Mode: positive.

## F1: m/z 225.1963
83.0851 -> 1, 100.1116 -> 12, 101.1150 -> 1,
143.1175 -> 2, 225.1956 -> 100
Best structure, with high confidence: Dicyclohexylurea, O=C(NC1CCCCC1)NC1CCCCC1 (C13H24N2O, [M+H]+). Class: Organic carbonic acids and derivatives. Estimated probability 0.98. Elutes at 449 s.
Candidates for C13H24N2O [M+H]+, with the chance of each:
  Dicyclohexylurea, O=C(NC1CCCCC1)NC1CCCCC1: 0.98
  other: 0.02
Assigned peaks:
  225.1956: C13H25N2O+ (precursor)
  143.1175: C7H15N2O+ (C6H10 lost)
  100.1116: C6H14N+ (C7H11NO lost)
  83.0851: C6H11+ (C7H14N2O lost)

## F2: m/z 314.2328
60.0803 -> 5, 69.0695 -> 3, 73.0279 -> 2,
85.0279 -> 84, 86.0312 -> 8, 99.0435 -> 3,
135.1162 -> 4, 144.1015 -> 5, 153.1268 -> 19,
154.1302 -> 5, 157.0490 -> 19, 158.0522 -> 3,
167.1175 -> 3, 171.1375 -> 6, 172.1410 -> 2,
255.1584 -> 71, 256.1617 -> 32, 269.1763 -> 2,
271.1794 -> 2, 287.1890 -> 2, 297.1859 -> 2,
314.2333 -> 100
Level 3: CAR 10:1 | C17H31NO4 | [M+H]+. Elutes at 452 s.
Assigned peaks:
  314.2333: C17H32NO4+ (precursor)
  255.1584: C14H23O4+ (C3H9N lost)
  171.1375: C10H19O2+ (C7H13NO2 lost)
  157.0490: C7H9O4+ (C10H23N lost)
  153.1268: C10H17O+ (C7H15NO3 lost)
  144.1015: C7H14NO2+ (C10H18O2 lost)
  135.1162: C10H15+ (C7H17NO4 lost)
  85.0279: C4H5O2+
  60.0803: C3H10N+

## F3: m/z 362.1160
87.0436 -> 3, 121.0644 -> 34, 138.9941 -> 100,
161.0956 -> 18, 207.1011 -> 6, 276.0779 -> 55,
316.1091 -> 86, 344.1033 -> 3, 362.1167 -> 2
Level 2: bezafibrate | C19H20ClNO4 | [M+H]+ | CC(C)(Oc1ccc(CCNC(=O)c2ccc(Cl)cc2)cc1)C(=O)O. Compound class: Benzene and substituted derivatives. Elutes at 455 s.
Assigned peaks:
  362.1167: C19H21ClNO4+ (precursor)
  344.1033: C19H19ClNO3+ (H2O lost)
  316.1091: C18H19ClNO2+ (CH2O2 lost)
  276.0779: C15H15ClNO2+ (C4H6O2 lost)
  207.1011: C12H15O3+ (C7H6ClNO lost)
  161.0956: C11H13O+
  138.9941: C7H4ClO+
  121.0644: C8H9O+
  87.0436: C4H7O2+

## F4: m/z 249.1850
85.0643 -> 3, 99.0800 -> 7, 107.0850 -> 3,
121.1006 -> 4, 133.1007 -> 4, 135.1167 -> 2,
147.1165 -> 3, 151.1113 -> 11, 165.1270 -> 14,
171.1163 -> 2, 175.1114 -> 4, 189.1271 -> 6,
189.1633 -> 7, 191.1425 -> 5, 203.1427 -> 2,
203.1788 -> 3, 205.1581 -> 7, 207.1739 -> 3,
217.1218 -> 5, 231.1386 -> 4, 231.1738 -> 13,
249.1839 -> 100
Ion formula C16H25O2+; adduct and structure open. Estimated probability 0.99. Elutes at 459 s.
Assigned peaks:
  249.1839: C16H25O2+ (precursor)
  231.1738: C16H23O+ (H2O lost)
  207.1739: C14H23O+ (C2H2O lost)
  205.1581: C14H21O+ (C2H4O lost)
  203.1788: C15H23+ (CH2O2 lost)
  203.1427: C14H19O+ (C2H6O lost)
  191.1425: C13H19O+ (C3H6O lost)
  189.1633: C14H21+ (C2H4O2 lost)
  189.1271: C13H17O+ (C3H8O lost)
  175.1114: C12H15O+ (C4H10O lost)
  171.1163: C13H15+ (C3H10O2 lost)
  165.1270: C11H17O+ (C5H8O lost)
  151.1113: C10H15O+ (C6H10O lost)
  147.1165: C11H15+ (C5H10O2 lost)
  135.1167: C10H15+ (C6H10O2 lost)
  133.1007: C10H13+ (C6H12O2 lost)
  121.1006: C9H13+ (C7H12O2 lost)
  107.0850: C8H11+ (C8H14O2 lost)
  99.0800: C6H11O+ (C10H14O lost)
  85.0643: C5H9O+ (C11H16O lost)

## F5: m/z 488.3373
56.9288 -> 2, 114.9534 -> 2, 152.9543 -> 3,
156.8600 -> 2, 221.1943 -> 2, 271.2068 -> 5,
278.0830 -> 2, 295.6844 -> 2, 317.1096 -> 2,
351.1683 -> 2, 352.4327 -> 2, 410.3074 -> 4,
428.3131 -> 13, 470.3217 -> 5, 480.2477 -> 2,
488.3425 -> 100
Unknown. Elutes at 475 s.

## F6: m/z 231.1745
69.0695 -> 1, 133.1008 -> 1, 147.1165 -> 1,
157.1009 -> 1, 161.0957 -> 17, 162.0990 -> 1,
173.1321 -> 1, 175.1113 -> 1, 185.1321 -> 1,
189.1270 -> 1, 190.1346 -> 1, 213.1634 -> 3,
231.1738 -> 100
Ion formula C16H23O+; adduct and structure open. Estimated probability 0.99. Elutes at 478 s.
Assigned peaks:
  231.1738: C16H23O+ (precursor)
  213.1634: C16H21+ (H2O lost)
  189.1270: C13H17O+ (C3H6 lost)
  185.1321: C14H17+ (C2H6O lost)
  175.1113: C12H15O+ (C4H8 lost)
  173.1321: C13H17+ (C3H6O lost)
  161.0957: C11H13O+ (C5H10 lost)
  147.1165: C11H15+ (C5H8O lost)
  133.1008: C10H13+ (C6H10O lost)

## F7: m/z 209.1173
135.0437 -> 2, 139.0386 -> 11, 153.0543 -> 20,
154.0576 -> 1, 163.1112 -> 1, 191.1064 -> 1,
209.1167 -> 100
Ion formula C12H17O3+; adduct and structure open. Estimated probability 1.00. Elutes at 483 s.
Assigned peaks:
  209.1167: C12H17O3+ (precursor)
  191.1064: C12H15O2+ (H2O lost)
  153.0543: C8H9O3+ (C4H8 lost)
  139.0386: C7H7O3+ (C5H10 lost)
  135.0437: C8H7O2+ (C4H10O lost)

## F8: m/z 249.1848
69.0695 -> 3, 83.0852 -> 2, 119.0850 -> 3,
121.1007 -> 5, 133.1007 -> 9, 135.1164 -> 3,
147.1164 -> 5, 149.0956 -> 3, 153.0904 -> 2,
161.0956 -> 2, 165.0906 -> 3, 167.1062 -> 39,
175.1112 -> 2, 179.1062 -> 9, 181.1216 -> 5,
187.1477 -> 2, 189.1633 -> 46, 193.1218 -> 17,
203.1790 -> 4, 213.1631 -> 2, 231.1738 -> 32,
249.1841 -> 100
Ion C16H25O2+, likely [M+H]+ of C16H24O2; structure open. Estimated probability 0.91. Elutes at 490 s.
Assigned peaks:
  249.1841: C16H25O2+ (precursor)
  231.1738: C16H23O+ (H2O lost)
  213.1631: C16H21+ (2 H2O lost)
  203.1790: C15H23+ (CH2O2 lost)
  193.1218: C12H17O2+ (C4H8 lost)
  189.1633: C14H21+ (C2H4O2 lost)
  187.1477: C14H19+ (C2H6O2 lost)
  181.1216: C11H17O2+ (C5H8 lost)
  179.1062: C11H15O2+ (C5H10 lost)
  175.1112: C12H15O+ (C4H10O lost)
  167.1062: C10H15O2+ (C6H10 lost)
  165.0906: C10H13O2+ (C6H12 lost)
  161.0956: C11H13O+ (C5H12O lost)
  153.0904: C9H13O2+ (C7H12 lost)
  149.0956: C10H13O+ (C6H12O lost)
  147.1164: C11H15+ (C5H10O2 lost)
  135.1164: C10H15+ (C6H10O2 lost)
  133.1007: C10H13+ (C6H12O2 lost)
  121.1007: C9H13+ (C7H12O2 lost)
  119.0850: C9H11+ (C7H14O2 lost)
  83.0852: C6H11+ (C10H14O2 lost)
  69.0695: C5H9+ (C11H16O2 lost)

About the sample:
Source given for the study: environmental samples
Mass spectrometer: LTQ Orbitrap Elite
Latitude and longitude as deposited: 32.55 N, 117.08 W
Setting: river water (Tijuana River)
Material: seawater or river water
Extract: PPL solid-phase extraction
Site: Tijuana River
Method: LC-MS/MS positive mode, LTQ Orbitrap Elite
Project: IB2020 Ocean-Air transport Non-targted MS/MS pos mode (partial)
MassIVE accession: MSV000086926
